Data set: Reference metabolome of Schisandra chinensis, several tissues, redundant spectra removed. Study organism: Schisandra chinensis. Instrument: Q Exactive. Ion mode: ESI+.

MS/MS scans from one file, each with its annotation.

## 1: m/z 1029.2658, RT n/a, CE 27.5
111.044;221 C6H7O2+|123.044;849 C7H7O2+|127.039;857 C6H7O3+|135.044;953 C8H7O2+|139.039;999 C7H7O3+|151.039;328 C8H7O3+|163.039;745 C9H7O3+|245.045;514 C13H9O5+|247.060;622 C13H11O5+|271.060;380 C15H11O5+|283.060;229 C16H11O5+|287.055;305 C15H11O6+|289.071;667 C15H13O6+|409.091;362 C22H17O8+
Result: Ion C51H49O23+, likely [M+H]+ of C51H48O23; structure open. Likely class: Flavonoids.

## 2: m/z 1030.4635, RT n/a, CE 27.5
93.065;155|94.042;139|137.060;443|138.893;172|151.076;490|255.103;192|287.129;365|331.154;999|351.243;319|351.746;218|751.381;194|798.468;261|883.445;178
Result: No confident match or formula.

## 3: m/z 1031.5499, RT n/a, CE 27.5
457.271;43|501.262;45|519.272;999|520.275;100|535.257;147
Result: Unknown.

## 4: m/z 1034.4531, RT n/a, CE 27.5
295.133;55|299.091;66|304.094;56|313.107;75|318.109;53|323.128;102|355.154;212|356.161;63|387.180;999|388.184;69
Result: No annotation.

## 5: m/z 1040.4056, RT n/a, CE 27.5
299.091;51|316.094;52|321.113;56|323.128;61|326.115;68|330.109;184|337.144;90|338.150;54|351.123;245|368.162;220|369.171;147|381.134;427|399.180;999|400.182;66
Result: No confident match or formula.

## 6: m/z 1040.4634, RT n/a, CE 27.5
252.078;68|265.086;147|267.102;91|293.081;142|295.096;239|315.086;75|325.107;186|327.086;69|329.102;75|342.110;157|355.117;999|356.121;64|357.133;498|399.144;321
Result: No confident match or formula.

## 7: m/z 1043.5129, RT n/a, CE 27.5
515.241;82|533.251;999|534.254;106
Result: No confident match or formula.

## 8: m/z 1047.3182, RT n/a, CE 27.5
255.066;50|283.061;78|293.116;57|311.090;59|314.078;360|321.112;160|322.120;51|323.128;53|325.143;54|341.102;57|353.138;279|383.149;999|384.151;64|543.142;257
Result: Unassigned.

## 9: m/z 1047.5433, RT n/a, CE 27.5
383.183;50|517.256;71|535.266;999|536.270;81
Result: Unknown.

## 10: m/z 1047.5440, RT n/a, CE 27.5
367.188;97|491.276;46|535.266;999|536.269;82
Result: Unknown.

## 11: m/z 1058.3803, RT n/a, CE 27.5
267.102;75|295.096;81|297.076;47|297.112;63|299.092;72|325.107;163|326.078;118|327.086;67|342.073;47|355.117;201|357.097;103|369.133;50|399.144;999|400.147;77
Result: No confident match or formula.

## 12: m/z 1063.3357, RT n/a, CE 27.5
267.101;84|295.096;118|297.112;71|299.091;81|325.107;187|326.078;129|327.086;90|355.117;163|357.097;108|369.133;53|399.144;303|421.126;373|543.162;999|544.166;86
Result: Not annotated.

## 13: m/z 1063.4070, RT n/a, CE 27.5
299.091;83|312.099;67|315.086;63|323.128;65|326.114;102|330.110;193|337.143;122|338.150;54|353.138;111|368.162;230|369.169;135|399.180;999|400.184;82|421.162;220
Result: No annotation.

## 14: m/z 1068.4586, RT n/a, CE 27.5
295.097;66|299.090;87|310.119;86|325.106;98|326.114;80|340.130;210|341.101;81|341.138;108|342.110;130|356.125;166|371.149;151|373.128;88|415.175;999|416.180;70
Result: Unassigned.

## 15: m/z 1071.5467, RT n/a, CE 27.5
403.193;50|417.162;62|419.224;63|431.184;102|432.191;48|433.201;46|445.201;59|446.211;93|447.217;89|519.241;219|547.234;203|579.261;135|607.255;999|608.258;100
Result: Not annotated.

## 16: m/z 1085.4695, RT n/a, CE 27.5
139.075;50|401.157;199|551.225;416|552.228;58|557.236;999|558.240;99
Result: Unassigned.

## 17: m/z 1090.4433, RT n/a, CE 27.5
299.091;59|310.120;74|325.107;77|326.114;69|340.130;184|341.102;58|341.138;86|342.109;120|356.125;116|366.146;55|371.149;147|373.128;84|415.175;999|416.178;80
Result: No annotation.

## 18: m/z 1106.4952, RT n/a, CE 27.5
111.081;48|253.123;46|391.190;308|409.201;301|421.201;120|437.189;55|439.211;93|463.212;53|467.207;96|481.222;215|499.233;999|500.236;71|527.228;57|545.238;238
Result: No annotation.

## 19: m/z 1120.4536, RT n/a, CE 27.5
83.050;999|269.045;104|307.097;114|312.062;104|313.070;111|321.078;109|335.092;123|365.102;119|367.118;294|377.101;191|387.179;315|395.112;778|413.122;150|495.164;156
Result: No annotation.

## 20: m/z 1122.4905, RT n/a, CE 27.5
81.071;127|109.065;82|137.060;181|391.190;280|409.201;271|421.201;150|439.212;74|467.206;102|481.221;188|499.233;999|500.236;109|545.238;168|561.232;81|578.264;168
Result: No annotation.

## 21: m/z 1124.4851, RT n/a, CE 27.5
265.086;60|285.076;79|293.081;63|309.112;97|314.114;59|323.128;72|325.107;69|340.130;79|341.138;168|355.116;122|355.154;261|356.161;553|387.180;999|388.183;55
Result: Not annotated.

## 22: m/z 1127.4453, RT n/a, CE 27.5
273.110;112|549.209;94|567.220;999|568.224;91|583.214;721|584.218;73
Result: Unknown.

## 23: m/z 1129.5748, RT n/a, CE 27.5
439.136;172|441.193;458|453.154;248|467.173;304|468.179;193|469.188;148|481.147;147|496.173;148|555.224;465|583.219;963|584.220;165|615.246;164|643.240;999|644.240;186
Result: Unknown.

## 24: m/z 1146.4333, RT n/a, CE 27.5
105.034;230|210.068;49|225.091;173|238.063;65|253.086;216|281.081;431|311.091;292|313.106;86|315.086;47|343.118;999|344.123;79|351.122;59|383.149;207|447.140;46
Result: Not annotated.

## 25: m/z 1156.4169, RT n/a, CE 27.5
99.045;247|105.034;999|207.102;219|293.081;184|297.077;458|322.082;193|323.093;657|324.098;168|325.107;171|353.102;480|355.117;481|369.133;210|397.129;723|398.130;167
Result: No confident match or formula.

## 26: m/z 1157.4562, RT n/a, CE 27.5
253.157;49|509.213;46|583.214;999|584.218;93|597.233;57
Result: Not annotated.
